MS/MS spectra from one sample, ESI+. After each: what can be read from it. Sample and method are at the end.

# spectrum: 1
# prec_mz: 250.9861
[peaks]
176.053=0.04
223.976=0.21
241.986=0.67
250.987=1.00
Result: No confident match or formula. Retention 85.0 min.

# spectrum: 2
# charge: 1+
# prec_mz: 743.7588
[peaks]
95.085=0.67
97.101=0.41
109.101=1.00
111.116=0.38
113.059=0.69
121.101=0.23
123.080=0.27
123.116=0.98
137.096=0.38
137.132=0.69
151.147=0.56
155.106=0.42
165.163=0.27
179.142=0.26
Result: Level 4: C51H98O2 | [M+H]+. Retention 71.2 min.
Peak formulas, by exact mass: 95.085: C7H11+ | 97.101: C7H13+ | 109.101: C8H13+ | 111.116: C8H15+ | 113.059: C6H9O2+ | 121.101: C9H13+ | 123.080: C8H11O+ | 123.116: C9H15+ | 137.096: C9H13O+ | 137.132: C10H17+ | 151.147: C11H19+ | 155.106: C9H15O2+ | 165.163: C12H21+ | 179.142: C12H19O+

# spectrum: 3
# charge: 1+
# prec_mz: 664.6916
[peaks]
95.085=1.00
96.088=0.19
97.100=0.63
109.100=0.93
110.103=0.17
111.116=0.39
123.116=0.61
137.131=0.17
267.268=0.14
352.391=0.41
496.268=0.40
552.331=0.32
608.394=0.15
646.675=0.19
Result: The ion is C44H90NO2+. Retention 69.0 min.
Peak formulas, by exact mass: 95.085: C7H11+ | 97.100: C7H13+ | 109.100: C8H13+ | 111.116: C8H15+ | 123.116: C9H15+ | 137.131: C10H17+ | 352.391: C24H50N+

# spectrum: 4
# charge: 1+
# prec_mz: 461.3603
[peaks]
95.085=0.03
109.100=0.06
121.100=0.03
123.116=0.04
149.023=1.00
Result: The ion is C29H49O4+. Class: Benzene and substituted derivatives. Retention 68.1 min.
Peak formulas, by exact mass: 109.100: C8H13+ | 123.116: C9H15+ | 149.023: C8H5O3+

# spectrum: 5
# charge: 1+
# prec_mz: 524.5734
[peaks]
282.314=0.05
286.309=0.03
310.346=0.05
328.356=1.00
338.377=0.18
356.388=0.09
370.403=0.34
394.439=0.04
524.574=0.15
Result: The ion is C35H74NO+. Retention 73.2 min.
Peak formulas, by exact mass: 282.314: C19H40N+ | 310.346: C21H44N+ | 328.356: C21H46NO+ | 338.377: C23H48N+ | 356.388: C23H50NO+ | 370.403: C24H52NO+ | 524.574: C35H74NO+ (precursor)

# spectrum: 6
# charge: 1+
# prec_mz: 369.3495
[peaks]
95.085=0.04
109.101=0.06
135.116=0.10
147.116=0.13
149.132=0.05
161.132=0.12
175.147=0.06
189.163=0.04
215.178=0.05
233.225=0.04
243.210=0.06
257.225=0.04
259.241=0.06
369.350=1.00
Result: The ion is C27H45+. Class: Steroids and steroid derivatives. Retention 73.5 min.
Peak formulas, by exact mass: 95.085: C7H11+ | 109.101: C8H13+ | 135.116: C10H15+ | 147.116: C11H15+ | 149.132: C11H17+ | 161.132: C12H17+ | 175.147: C13H19+ | 189.163: C14H21+ | 215.178: C16H23+ | 233.225: C17H29+ | 243.210: C18H27+ | 257.225: C19H29+ | 259.241: C19H31+ | 369.350: C27H45+ (precursor)

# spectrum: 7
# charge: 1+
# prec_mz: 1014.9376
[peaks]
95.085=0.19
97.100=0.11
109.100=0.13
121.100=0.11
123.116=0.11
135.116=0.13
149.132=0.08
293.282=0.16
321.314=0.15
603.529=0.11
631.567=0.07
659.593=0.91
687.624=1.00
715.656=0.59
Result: [M+NH4]+ of TG 62:3, C65H120O6 (rule-based lipid annotation). Retention 74.4 min.
Peak formulas, by exact mass: 95.085: C7H11+ | 97.100: C7H13+ | 109.100: C8H13+ | 121.100: C9H13+ | 123.116: C9H15+ | 135.116: C10H15+ | 149.132: C11H17+ | 293.282: C20H37O+ | 321.314: C22H41O+ | 603.529: C39H71O4+ | 659.593: C43H79O4+ | 687.624: C45H83O4+ | 715.656: C47H87O4+

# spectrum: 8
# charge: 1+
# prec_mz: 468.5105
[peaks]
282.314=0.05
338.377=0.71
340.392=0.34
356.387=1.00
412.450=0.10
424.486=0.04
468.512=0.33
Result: Ion C31H66NO+, likely [M]+ of C31H66NO; structure open. Retention 70.9 min.
Peak formulas, by exact mass: 282.314: C19H40N+ | 338.377: C23H48N+ | 340.392: C23H50N+ | 356.387: C23H50NO+ | 412.450: C27H58NO+ loss of C4H8 | 424.486: C29H62N+ loss of C2H4O | 468.512: C31H66NO+ (precursor)

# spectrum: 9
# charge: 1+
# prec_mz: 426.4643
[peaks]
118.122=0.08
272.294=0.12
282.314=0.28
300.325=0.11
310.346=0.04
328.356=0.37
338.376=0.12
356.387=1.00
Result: The ion is C28H60NO+. Retention 70.1 min.
Peak formulas, by exact mass: 118.122: C6H16NO+ | 272.294: C17H38NO+ | 282.314: C19H40N+ | 300.325: C19H42NO+ | 328.356: C21H46NO+ loss of C7H14 | 338.376: C23H48N+ loss of C5H12O | 356.387: C23H50NO+ loss of C5H10

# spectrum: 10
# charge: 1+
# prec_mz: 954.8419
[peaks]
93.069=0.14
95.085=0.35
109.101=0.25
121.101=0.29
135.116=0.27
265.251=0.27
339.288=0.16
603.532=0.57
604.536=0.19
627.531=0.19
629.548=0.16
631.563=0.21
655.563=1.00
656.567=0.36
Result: triacylglycerol; TG 58:5; C61H108O6; [M+NH4]+. Retention 72.4 min.
Peak formulas, by exact mass: 93.069: C7H9+ | 95.085: C7H11+ | 109.101: C8H13+ | 121.101: C9H13+ | 135.116: C10H15+ | 265.251: C18H33O+ | 339.288: C21H39O3+ | 603.532: C39H71O4+ | 627.531: C41H71O4+ | 629.548: C41H73O4+ | 631.563: C41H75O4+ | 655.563: C43H75O4+

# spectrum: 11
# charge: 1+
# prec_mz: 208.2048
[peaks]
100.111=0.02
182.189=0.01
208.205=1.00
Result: The ion is C14H26N+. Retention 79.9 min.
Peak formulas, by exact mass: 100.111: C6H14N+ | 182.189: C12H24N+ loss of C2H2 | 208.205: C14H26N+ (precursor)

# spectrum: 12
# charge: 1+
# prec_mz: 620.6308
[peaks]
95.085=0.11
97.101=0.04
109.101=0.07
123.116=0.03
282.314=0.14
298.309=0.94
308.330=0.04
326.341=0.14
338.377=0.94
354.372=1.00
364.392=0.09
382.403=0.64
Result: The ion is C41H82NO2+. Retention 71.7 min.
Peak formulas, by exact mass: 95.085: C7H11+ | 109.101: C8H13+ | 282.314: C19H40N+ | 298.309: C19H40NO+ | 326.341: C21H44NO+ | 338.377: C23H48N+ | 354.372: C23H48NO+ | 364.392: C25H50N+ | 382.403: C25H52NO+

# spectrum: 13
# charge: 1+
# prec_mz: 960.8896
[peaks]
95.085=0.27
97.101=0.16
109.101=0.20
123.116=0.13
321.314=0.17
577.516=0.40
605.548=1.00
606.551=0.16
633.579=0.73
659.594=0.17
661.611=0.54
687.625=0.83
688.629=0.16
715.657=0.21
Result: Lipid: TG 58:2 (C61H114O6, [M+NH4]+). Retention 73.9 min.
Peak formulas, by exact mass: 95.085: C7H11+ | 97.101: C7H13+ | 109.101: C8H13+ | 123.116: C9H15+ | 321.314: C22H41O+ | 577.516: C37H69O4+ | 605.548: C39H73O4+ | 633.579: C41H77O4+ | 659.594: C43H79O4+ | 661.611: C43H81O4+ | 687.625: C45H83O4+ | 715.657: C47H87O4+

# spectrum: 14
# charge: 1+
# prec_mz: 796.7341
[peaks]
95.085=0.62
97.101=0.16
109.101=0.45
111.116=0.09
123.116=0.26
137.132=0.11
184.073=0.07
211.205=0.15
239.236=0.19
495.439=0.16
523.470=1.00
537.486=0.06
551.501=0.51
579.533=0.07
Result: triacylglycerol; TG 46:0; C49H94O6; [M+NH4]+. Sum composition; the individual chains are not resolved. Retention 71.4 min.
Peak formulas, by exact mass: 95.085: C7H11+ | 97.101: C7H13+ | 109.101: C8H13+ | 111.116: C8H15+ | 123.116: C9H15+ | 137.132: C10H17+ | 211.205: C14H27O+ | 239.236: C16H31O+ | 495.439: C31H59O4+ | 523.470: C33H63O4+ | 537.486: C34H65O4+ | 551.501: C35H67O4+ | 579.533: C37H71O4+

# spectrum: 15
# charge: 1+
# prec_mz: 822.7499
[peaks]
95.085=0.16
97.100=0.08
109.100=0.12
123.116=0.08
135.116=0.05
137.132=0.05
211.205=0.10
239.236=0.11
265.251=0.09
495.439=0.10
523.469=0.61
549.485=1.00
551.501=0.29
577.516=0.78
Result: triacylglycerol; TG 48:1; C51H96O6; [M+NH4]+. Retention 71.4 min.
Peak formulas, by exact mass: 95.085: C7H11+ | 97.100: C7H13+ | 109.100: C8H13+ | 123.116: C9H15+ | 135.116: C10H15+ | 137.132: C10H17+ | 211.205: C14H27O+ | 239.236: C16H31O+ | 265.251: C18H33O+ | 495.439: C31H59O4+ | 523.469: C33H63O4+ | 549.485: C35H65O4+ | 551.501: C35H67O4+ | 577.516: C37H69O4+

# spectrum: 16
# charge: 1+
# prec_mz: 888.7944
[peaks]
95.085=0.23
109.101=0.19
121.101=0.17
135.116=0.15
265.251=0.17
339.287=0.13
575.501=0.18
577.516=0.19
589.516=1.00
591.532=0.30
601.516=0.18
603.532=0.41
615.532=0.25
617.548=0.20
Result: Level 3: TG 53:3 | C56H102O6 | [M+NH4]+. Retention 72.0 min.
Peak formulas, by exact mass: 95.085: C7H11+ | 109.101: C8H13+ | 121.101: C9H13+ | 135.116: C10H15+ | 265.251: C18H33O+ | 339.287: C21H39O3+ | 575.501: C37H67O4+ | 577.516: C37H69O4+ | 589.516: C38H69O4+ | 591.532: C38H71O4+ | 601.516: C39H69O4+ | 603.532: C39H71O4+ | 615.532: C40H71O4+ | 617.548: C40H73O4+

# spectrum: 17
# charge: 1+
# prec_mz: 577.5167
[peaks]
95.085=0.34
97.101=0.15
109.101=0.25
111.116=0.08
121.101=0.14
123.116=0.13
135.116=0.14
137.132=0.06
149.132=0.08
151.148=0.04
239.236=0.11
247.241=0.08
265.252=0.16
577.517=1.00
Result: The ion is C37H69O4+. Class: Glycerolipids. Retention 72.2 min.
Peak formulas, by exact mass: 95.085: C7H11+ | 97.101: C7H13+ | 109.101: C8H13+ | 111.116: C8H15+ | 121.101: C9H13+ | 123.116: C9H15+ | 135.116: C10H15+ | 137.132: C10H17+ | 149.132: C11H17+ | 151.148: C11H19+ | 239.236: C16H31O+ | 247.241: C18H31+ | 265.252: C18H33O+ | 577.517: C37H69O4+ (precursor)

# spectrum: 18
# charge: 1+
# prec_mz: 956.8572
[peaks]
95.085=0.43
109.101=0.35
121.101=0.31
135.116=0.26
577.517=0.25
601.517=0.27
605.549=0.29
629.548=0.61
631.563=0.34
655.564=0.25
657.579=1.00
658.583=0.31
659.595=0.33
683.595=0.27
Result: Level 3: TG 58:4 | C61H110O6 | [M+NH4]+. Only the total of carbons and double bonds is known. Retention 73.0 min.
Peak formulas, by exact mass: 95.085: C7H11+ | 109.101: C8H13+ | 121.101: C9H13+ | 135.116: C10H15+ | 577.517: C37H69O4+ | 601.517: C39H69O4+ | 605.549: C39H73O4+ | 629.548: C41H73O4+ | 631.563: C41H75O4+ | 655.564: C43H75O4+ | 657.579: C43H77O4+ | 659.595: C43H79O4+ | 683.595: C45H79O4+

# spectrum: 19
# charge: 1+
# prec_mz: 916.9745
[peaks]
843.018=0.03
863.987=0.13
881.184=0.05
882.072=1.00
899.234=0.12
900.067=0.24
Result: Not annotated. Retention 74.4 min.

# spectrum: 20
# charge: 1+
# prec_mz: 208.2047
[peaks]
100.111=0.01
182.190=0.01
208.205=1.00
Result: The ion is C14H26N+. Retention 84.2 min.
Peak formulas, by exact mass: 100.111: C6H14N+ | 182.190: C12H24N+ loss of C2H2 | 208.205: C14H26N+ (precursor)

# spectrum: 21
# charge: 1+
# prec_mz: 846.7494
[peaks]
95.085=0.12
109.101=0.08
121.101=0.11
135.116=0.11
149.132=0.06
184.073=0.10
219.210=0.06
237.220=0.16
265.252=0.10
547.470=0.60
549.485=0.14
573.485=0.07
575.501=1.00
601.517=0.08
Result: [M+NH4]+ of TG 50:3, C53H96O6 (rule-based lipid annotation). Retention 70.6 min.
Peak formulas, by exact mass: 95.085: C7H11+ | 109.101: C8H13+ | 121.101: C9H13+ | 135.116: C10H15+ | 149.132: C11H17+ | 219.210: C16H27+ | 237.220: C16H29O+ | 265.252: C18H33O+ | 547.470: C35H63O4+ | 549.485: C35H65O4+ | 573.485: C37H65O4+ | 575.501: C37H67O4+ | 601.517: C39H69O4+

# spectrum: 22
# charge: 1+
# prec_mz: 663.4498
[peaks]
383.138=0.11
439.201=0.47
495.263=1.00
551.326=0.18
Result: Putatively Tris(2,4-di-tert-butylphenyl)phosphate (C42H63O4P, [M+H]+): CC(C)(C)c1ccc(OP(=O)(Oc2ccc(C(C)(C)C)cc2C(C)(C)C)Oc2ccc(C(C)(C)C)cc2C(C)(C)C)c(C(C)(C)C)c1. Class: Organic phosphoric acids and derivatives. Retention 84.0 min.
Peak formulas, by exact mass: 383.138: C22H24O4P+ | 439.201: C26H32O4P+ | 495.263: C30H40O4P+ | 551.326: C34H48O4P+

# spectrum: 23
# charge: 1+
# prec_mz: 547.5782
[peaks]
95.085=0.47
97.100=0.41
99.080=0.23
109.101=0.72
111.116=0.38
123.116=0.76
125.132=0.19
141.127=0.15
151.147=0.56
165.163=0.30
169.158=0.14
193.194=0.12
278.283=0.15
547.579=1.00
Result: Ion formula probably C38H75O+. Retention 68.6 min.
Peak formulas, by exact mass: 95.085: C7H11+ | 97.100: C7H13+ | 99.080: C6H11O+ | 109.101: C8H13+ | 111.116: C8H15+ | 123.116: C9H15+ | 125.132: C9H17+ | 141.127: C9H17O+ | 151.147: C11H19+ | 165.163: C12H21+ | 169.158: C11H21O+ | 193.194: C14H25+ | 547.579: C38H75O+ (precursor)

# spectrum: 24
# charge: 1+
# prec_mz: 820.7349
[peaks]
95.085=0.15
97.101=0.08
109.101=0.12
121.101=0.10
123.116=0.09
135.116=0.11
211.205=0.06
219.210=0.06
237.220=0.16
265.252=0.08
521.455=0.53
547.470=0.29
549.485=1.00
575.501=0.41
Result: Lipid: TG 48:2 (C51H94O6, [M+NH4]+). Retention 70.6 min.
Peak formulas, by exact mass: 95.085: C7H11+ | 97.101: C7H13+ | 109.101: C8H13+ | 121.101: C9H13+ | 123.116: C9H15+ | 135.116: C10H15+ | 211.205: C14H27O+ | 219.210: C16H27+ | 237.220: C16H29O+ | 265.252: C18H33O+ | 521.455: C33H61O4+ | 547.470: C35H63O4+ | 549.485: C35H65O4+ | 575.501: C37H67O4+

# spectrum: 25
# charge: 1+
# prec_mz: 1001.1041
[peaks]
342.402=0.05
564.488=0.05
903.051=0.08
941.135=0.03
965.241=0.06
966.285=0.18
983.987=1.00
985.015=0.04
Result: Unknown. Retention 77.0 min.

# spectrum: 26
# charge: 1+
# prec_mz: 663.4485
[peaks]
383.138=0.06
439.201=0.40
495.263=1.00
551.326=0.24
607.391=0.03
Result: C42H63O4P, seen as [M+H]+. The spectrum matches Tris(2,4-di-tert-butylphenyl)phosphate, CC(C)(C)c1ccc(OP(=O)(Oc2ccc(C(C)(C)C)cc2C(C)(C)C)Oc2ccc(C(C)(C)C)cc2C(C)(C)C)c(C(C)(C)C)c1 (MSI level 2). Retention 89.3 min.
Peak formulas, by exact mass: 383.138: C22H24O4P+ | 439.201: C26H32O4P+ | 495.263: C30H40O4P+ | 551.326: C34H48O4P+

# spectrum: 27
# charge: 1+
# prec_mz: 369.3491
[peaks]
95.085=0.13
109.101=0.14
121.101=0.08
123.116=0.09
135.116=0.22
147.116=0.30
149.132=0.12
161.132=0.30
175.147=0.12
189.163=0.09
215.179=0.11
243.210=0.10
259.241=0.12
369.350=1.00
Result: The ion is C27H45+. Class: Steroids and steroid derivatives. Retention 75.6 min.
Peak formulas, by exact mass: 95.085: C7H11+ | 109.101: C8H13+ | 121.101: C9H13+ | 123.116: C9H15+ | 135.116: C10H15+ | 147.116: C11H15+ | 149.132: C11H17+ | 161.132: C12H17+ | 175.147: C13H19+ | 189.163: C14H21+ | 215.179: C16H23+ | 243.210: C18H27+ | 259.241: C19H31+ | 369.350: C27H45+ (precursor)

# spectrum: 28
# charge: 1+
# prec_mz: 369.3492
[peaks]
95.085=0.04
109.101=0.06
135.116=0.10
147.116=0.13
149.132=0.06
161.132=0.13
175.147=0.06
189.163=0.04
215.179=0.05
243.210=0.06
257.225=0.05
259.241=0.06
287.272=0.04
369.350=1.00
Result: The ion is C27H45+. Class: Steroids and steroid derivatives. Retention 74.6 min.
Peak formulas, by exact mass: 95.085: C7H11+ | 109.101: C8H13+ | 135.116: C10H15+ | 147.116: C11H15+ | 149.132: C11H17+ | 161.132: C12H17+ | 175.147: C13H19+ | 189.163: C14H21+ | 215.179: C16H23+ | 243.210: C18H27+ | 257.225: C19H29+ | 259.241: C19H31+ | 287.272: C21H35+ loss of C6H10 | 369.350: C27H45+ (precursor)

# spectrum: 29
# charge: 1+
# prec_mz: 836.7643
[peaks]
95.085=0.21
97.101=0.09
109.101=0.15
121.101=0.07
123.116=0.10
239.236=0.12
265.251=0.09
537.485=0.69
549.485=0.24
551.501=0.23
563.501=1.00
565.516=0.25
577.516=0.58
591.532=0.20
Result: Lipid: TG 49:1 (C52H98O6, [M+NH4]+). Sum composition; the individual chains are not resolved. Retention 71.7 min.
Peak formulas, by exact mass: 95.085: C7H11+ | 97.101: C7H13+ | 109.101: C8H13+ | 121.101: C9H13+ | 123.116: C9H15+ | 239.236: C16H31O+ | 265.251: C18H33O+ | 537.485: C34H65O4+ | 549.485: C35H65O4+ | 551.501: C35H67O4+ | 563.501: C36H67O4+ | 565.516: C36H69O4+ | 577.516: C37H69O4+ | 591.532: C38H71O4+

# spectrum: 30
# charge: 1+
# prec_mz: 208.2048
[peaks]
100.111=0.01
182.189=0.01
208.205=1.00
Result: The ion is C14H26N+. Retention 81.0 min.
Peak formulas, by exact mass: 100.111: C6H14N+ | 182.189: C12H24N+ loss of C2H2 | 208.205: C14H26N+ (precursor)

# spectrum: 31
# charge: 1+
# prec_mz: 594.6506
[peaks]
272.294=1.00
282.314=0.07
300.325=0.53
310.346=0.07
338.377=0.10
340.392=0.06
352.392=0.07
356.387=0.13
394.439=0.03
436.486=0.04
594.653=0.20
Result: The ion is C40H84NO+. Class: Organonitrogen compounds. Retention 74.2 min.
Peak formulas, by exact mass: 272.294: C17H38NO+ | 282.314: C19H40N+ | 300.325: C19H42NO+ | 310.346: C21H44N+ | 338.377: C23H48N+ | 340.392: C23H50N+ | 352.392: C24H50N+ | 356.387: C23H50NO+ | 436.486: C30H62N+ | 594.653: C40H84NO+ (precursor)

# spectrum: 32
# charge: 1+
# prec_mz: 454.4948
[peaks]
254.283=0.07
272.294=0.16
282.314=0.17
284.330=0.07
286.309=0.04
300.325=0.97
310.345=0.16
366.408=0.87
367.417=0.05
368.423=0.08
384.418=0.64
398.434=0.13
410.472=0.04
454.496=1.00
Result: The ion is C30H64NO+. Retention 70.7 min.
Peak formulas, by exact mass: 254.283: C17H36N+ | 272.294: C17H38NO+ | 282.314: C19H40N+ | 284.330: C19H42N+ | 286.309: C18H40NO+ | 300.325: C19H42NO+ | 310.345: C21H44N+ | 366.408: C25H52N+ loss of C5H12O | 368.423: C25H54N+ loss of C5H10O | 384.418: C25H54NO+ loss of C5H10 | 398.434: C26H56NO+ loss of C4H8 | 454.496: C30H64NO+ (precursor)

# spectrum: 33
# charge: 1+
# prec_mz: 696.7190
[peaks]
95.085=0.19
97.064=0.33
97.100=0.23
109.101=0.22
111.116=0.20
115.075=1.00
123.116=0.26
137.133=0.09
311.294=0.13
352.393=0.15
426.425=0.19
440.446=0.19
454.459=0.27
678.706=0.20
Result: Level 4: C45H93NO3 | [M+H]+. Retention 69.0 min.
Peak formulas, by exact mass: 95.085: C7H11+ | 97.064: C6H9O+ | 97.100: C7H13+ | 109.101: C8H13+ | 111.116: C8H15+ | 115.075: C6H11O2+ | 123.116: C9H15+ | 137.133: C10H17+ | 311.294: C20H39O2+ | 352.393: C24H50N+ | 454.459: C29H60NO2+

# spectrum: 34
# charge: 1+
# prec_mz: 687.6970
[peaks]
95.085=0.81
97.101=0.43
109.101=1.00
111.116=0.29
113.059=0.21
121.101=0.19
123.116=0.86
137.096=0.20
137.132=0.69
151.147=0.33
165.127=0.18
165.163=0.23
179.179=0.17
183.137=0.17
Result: Precursor ion composition C47H91O2+; no structure assigned. Retention 70.0 min.
Peak formulas, by exact mass: 95.085: C7H11+ | 97.101: C7H13+ | 109.101: C8H13+ | 111.116: C8H15+ | 113.059: C6H9O2+ | 121.101: C9H13+ | 123.116: C9H15+ | 137.096: C9H13O+ | 137.132: C10H17+ | 151.147: C11H19+ | 165.127: C11H17O+ | 165.163: C12H21+ | 179.179: C13H23+ | 183.137: C11H19O2+

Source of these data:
Organism or sample type: Homo sapiens
Mass spectrometer: LTQ Orbitrap Velos
Preparation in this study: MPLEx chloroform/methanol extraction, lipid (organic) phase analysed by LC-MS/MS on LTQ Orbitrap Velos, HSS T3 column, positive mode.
Sample: treatment: icMERS-CoV infection; method: lipidomics, positive mode, HSS T3 column, LTQ Orbitrap Velos; extract: MPLEx chloroform phase (lipids); material: primary human microvascular endothelial cells; time: 12 h
Title: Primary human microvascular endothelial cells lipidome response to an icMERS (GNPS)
Keywords: omics, lipidomics, MERS-CoV
